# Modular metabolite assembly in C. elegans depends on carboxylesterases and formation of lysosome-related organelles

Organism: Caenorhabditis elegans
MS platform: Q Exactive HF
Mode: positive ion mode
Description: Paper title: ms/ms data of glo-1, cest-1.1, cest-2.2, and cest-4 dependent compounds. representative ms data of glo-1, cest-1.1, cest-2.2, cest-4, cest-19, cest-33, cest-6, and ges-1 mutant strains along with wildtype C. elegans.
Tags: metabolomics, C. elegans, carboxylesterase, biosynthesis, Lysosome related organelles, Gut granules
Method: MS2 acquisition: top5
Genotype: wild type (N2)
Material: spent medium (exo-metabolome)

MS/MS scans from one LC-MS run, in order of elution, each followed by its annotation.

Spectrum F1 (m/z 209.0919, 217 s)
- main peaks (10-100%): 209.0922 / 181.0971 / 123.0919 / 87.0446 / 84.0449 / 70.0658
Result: Fragment formulas: 181.0971 C9H13N2O2+, 84.0449 C4H6NO+, 70.0658 C4H8N+. Composition C10H13N2O3+; not identified further. Class: Carboxylic acids and derivatives. (p = 1.00)

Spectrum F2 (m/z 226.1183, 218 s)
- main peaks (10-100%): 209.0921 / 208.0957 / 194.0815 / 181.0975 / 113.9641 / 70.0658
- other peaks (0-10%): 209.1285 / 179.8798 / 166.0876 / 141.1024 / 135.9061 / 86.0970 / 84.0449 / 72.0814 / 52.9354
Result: C10H16N3O3+; most likely C10H15N3O3 as [M+H]+. No structure assigned. Class: Carboxylic acids and derivatives. (p = 0.81).
Ranked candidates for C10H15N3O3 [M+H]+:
5-oxo-N-(pyrrolidine-2-carbonyl)pyrrolidine-2-carboxamide, O=C1CCC(C(=O)NC(=O)C2CCCN2)N1, p=14%
NC(=O)CCC1NC(=O)C2CCCN2C1=O (in silico), p=3%
other, p=83%

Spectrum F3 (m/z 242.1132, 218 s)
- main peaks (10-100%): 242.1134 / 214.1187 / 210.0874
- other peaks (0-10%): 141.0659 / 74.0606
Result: Assigned ions: 214.1187 C9H16N3O3+, 210.0874 C9H12N3O3+, 74.0606 C3H8NO+. Composition C10H16N3O4+; not identified further. (p = 1.00)

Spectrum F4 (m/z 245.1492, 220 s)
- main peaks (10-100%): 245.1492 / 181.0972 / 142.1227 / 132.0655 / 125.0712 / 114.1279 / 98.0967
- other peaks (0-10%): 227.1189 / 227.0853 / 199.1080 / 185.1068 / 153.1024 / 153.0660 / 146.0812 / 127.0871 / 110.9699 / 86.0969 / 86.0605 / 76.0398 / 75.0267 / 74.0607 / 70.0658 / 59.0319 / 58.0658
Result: Fragment formulas: 181.0972 C9H13N2O2+, 142.1227 C8H16NO+, 125.0712 C6H9N2O+, 98.0967 C6H12N+. C11H21N2O4+; most likely C11H20N2O4 as [M+H]+. No structure assigned. Class: Carboxylic acids and derivatives. (p = 0.91)

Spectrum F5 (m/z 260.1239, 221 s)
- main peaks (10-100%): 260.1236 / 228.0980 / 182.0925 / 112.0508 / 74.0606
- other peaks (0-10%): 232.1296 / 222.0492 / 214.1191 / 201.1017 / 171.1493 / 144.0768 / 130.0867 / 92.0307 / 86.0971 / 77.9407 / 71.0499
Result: Composition C10H18N3O5+; not identified further. (p = 0.99)
